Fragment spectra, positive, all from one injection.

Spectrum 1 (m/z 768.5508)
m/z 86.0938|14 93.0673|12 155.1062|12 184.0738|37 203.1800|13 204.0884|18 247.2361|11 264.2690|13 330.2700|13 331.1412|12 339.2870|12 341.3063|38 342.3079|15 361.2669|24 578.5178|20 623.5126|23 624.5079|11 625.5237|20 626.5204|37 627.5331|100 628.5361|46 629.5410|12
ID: Fragments: 627.5331 C41H71O4+, 623.5126 C38H72O4P+, 341.3063 C21H41O3+, 203.1800 C15H23+. Composition C43H79NO8P+; not identified further. Elutes at 8.2 min.

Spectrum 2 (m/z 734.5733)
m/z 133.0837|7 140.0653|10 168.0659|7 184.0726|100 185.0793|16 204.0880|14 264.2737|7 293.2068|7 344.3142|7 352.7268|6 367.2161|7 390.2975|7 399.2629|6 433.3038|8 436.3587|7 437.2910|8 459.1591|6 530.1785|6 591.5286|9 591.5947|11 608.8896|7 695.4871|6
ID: Main product ions: 399.2629 C22H40O4P+, 344.3142 C20H42NO3+, 168.0659 C8H10NO3+. Fragments are those of a phosphatidylcholine. Mass fits PC 32:0, C40H80NO8P, as [M+H]+. Only the total of carbons and double bonds is known. Elutes at 7.7 min.

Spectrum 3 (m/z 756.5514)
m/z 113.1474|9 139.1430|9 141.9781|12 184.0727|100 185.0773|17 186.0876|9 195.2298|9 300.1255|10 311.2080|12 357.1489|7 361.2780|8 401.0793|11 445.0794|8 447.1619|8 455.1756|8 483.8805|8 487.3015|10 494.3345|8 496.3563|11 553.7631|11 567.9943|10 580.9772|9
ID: Main product ions: 496.3563 C28H51NO4P+, 186.0876 C5H17NO4P+. Lipid: PC 34:3 (C42H78NO8P, [M+H]+). Elutes at 6.7 min.

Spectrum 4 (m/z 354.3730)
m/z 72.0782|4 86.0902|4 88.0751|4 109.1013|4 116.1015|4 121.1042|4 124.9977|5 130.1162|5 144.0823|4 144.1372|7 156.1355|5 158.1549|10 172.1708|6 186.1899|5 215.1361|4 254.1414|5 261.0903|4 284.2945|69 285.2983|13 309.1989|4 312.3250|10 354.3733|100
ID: Peaks explained: 312.3250 C20H42NO+, 284.2945 C18H38NO+, 144.1372 C8H18NO+, 109.1013 C8H13+, 88.0751 C4H10NO+. Ion C23H48NO+, likely [M+H]+ of C23H47NO; structure open. Elutes at 10.4 min.
Chance of each structure for C23H47NO [M+H]+: 8% N-(3-methylbutyl)octadecanamide, CCCCCCCCCCCCCCCCCC(=O)NCCC(C)C; 8% amylamine-C18:0, CCCCCCCCCCCCCCCCCC(=O)NCCCCC; 3% N-undecyldodecanamide, CCCCCCCCCCCNC(=O)CCCCCCCCCCC; 81% none of these

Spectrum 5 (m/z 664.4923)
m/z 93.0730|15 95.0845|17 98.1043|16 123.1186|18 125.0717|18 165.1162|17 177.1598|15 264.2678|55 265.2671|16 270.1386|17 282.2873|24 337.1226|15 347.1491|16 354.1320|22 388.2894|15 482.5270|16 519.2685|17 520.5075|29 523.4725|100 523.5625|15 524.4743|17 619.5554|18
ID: Fragment formulas: 523.4725 C33H63O4+, 520.5075 C34H66NO2+, 482.5270 C32H68NO+, 95.0845 C7H11+. Fragments are those of a phosphatidylethanolamine. Mass fits PE 30:0, C35H70NO8P, as [M+H]+. Elutes at 9.2 min.

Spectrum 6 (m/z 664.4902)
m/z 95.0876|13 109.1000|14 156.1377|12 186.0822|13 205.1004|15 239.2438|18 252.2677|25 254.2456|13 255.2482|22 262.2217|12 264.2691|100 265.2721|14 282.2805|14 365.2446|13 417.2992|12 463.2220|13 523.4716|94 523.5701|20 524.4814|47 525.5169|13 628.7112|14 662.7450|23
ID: Peaks explained: 523.4716 C33H63O4+, 252.2677 C17H34N+, 205.1004 C16H13+. [M+H]+ of PE 30:0, C35H70NO8P (rule-based lipid annotation). Elutes at 9.7 min.

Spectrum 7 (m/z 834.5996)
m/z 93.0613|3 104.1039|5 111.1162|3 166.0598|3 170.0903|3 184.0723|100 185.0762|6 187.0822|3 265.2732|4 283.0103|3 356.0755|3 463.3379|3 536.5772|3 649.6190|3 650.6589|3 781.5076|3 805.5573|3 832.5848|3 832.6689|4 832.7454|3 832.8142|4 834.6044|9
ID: Fragments are those of a phosphatidylcholine. Mass fits PC 40:6, C48H84NO8P, as [M+H]+. Elutes at 12.0 min.

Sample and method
Mass spectrometer: maXis
Run type: blank
Dataset: WinCF pH Experiments
Tags: cystic fibrosis
MassIVE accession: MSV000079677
